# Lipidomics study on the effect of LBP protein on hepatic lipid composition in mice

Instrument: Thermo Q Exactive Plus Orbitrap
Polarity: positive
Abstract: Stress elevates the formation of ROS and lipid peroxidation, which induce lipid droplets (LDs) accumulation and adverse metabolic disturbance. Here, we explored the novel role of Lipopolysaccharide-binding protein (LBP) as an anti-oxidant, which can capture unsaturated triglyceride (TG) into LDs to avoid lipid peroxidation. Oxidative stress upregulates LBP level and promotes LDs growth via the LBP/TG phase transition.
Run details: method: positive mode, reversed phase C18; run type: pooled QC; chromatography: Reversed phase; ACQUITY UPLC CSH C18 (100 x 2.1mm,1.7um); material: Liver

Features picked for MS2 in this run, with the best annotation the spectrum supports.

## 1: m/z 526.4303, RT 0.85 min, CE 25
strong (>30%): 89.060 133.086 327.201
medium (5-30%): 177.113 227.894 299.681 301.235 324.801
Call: Likely formula C27H56O8 ([M+NH4]+, ion C27H60NO8+). Class: Organooxygen compounds. Confidence 0.95.
Possible structures for C27H56O8 [M+NH4]+ (probability): CCCCCCCCCCCCCOCCOCCOCCOCCOCCOCCOCCO: 19%; CCCCCCCCCCCC(C)OCCOCCOCCOCCOCCOCCOCCO (in silico): 10%; not listed: 71%

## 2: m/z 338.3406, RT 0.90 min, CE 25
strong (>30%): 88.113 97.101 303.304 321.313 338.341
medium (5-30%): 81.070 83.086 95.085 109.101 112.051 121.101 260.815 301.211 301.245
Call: Fragments: 303.304 C22H39+, 97.101 C7H13+, 88.113 C5H14N+, 83.086 C6H11+. Ion formula C22H44NO+; adduct and structure open. Confidence 0.98.

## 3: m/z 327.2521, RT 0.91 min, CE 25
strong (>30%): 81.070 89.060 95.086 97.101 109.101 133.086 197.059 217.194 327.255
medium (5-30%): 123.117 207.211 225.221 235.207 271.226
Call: Main product ions: 95.086 C7H11+, 81.070 C6H9+. Ion formula C19H35O4+; adduct and structure open. Confidence 0.94.

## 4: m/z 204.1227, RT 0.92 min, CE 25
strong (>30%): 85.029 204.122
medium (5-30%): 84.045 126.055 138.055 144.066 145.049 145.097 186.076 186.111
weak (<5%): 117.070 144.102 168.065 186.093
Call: Main product ions: 145.049 C6H9O4+, 144.066 C6H10NO3+, 138.055 C7H8NO2+, 126.055 C6H8NO2+, 85.029 C4H5O2+, 84.045 C4H6NO+. Ion formula C9H18NO4+; adduct and structure open. Confidence 1.00.

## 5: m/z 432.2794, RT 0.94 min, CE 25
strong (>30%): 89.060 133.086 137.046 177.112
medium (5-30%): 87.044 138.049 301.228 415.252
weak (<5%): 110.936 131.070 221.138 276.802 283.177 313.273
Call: Fragments: 177.112 C8H17O4+, 133.086 C6H13O3+, 89.060 C4H9O2+. Nonaethylene glycol, OCCOCCOCCOCCOCCOCCOCCOCCOCCO or a close isomer (C18H38O10, [M+NH4]+). Class: Organooxygen compounds. Confidence 0.92.
Possible structures for C18H38O10 [M+NH4]+ (probability): Nonaethylene glycol, OCCOCCOCCOCCOCCOCCOCCOCCOCCO: 48%; not listed: 52%

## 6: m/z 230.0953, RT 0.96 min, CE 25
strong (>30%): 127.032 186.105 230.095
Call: Assigned ions: 186.105 C8H16N3S+, 127.032 C5H7N2S+. Ion formula C9H16N3O2S+; adduct and structure open. Class: Carboxylic acids and derivatives. Confidence 1.00.

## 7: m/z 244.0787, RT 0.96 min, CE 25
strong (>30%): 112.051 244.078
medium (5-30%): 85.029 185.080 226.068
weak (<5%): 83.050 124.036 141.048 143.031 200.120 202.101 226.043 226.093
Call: Fragment formulas: 226.068 C8H13NNaO5+, 143.031 C4H8NaO4+, 85.029 C4H5O2+, 83.050 C5H7O+. Likely formula C8H15NO6 ([M+Na]+, ion C8H15NNaO6+). Class: Organooxygen compounds. Confidence 0.99.
Possible structures for C8H15NO6 [M+Na]+ (probability): N-Acetyl-D-Mannosamine, CC(=O)NC(C=O)C(O)C(O)C(O)CO: 23%; N-acetylglucosamine, CC(=O)NC1C(O)OC(CO)C(O)C1O: 11%; O=CCNC1C(O)OC(CO)C(O)C1O: 3%; not listed: 63%

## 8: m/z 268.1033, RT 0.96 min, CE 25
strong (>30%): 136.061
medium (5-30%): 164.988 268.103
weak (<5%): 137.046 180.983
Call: Likely formula C10H13N5O4 ([M+H]+, ion C10H14N5O4+). Class: Purine nucleosides. Confidence 0.70.
Possible structures for C10H13N5O4 [M+H]+ (probability): Adenosine, Nc1ncnc2c1ncn2C1OC(CO)C(O)C1O: 32%; 2-(6-aminopurin-9-yl)-5-methoxyoxolane-3,4-diol, COC1OC(n2cnc3c(N)ncnc32)C(O)C1O: 7%; 2-(hydroxymethyl)-5-(2-imino-1H-purin-9-yl)oxolane-3,4-diol, N=c1nc2c(c[nH]1)ncn2C1OC(CO)C(O)C1O: 3%; not listed: 58%

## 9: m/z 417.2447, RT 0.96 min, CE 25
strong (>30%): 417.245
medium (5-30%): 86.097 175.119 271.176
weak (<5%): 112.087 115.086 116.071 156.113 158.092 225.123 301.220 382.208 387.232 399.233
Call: Fragments: 225.123 C11H17N2O3+, 175.119 C6H15N4O2+, 156.113 C7H14N3O+, 86.097 C5H12N+. Likely formula C17H32N6O6 ([M+H]+, ion C17H33N6O6+). Class: Polypeptides. Confidence 0.93.

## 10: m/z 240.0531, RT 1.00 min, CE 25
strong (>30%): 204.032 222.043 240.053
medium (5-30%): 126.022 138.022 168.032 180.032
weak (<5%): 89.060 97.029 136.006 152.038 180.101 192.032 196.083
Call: Main product ions: 222.043 C7H12NO5S+, 204.032 C7H10NO4S+, 180.032 C5H10NO4S+, 138.022 C3H8NO3S+. Ion formula C7H14NO6S+; adduct and structure open. Confidence 0.97.
Possible structures for C7H15NO7S [M+H-H2O]+ (probability): O=CC(O)C(O)C(O)CNCCS(=O)(=O)O (in silico): 22%; not listed: 78%

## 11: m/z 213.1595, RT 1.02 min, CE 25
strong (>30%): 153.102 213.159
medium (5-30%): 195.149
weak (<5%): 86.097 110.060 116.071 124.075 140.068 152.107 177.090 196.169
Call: Main product ions: 195.149 C11H19N2O+, 153.102 C8H13N2O+, 124.075 C7H10NO+. Ion formula C11H21N2O2+; adduct and structure open. Confidence 0.99.

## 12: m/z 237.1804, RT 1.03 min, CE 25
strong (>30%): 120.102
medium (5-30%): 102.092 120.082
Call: Assigned ions: 120.102 C5H14NO2+, 120.082 C8H10N+, 102.092 C5H12NO+. Ion formula C10H25N2O4+; adduct and structure open. Confidence 0.95.
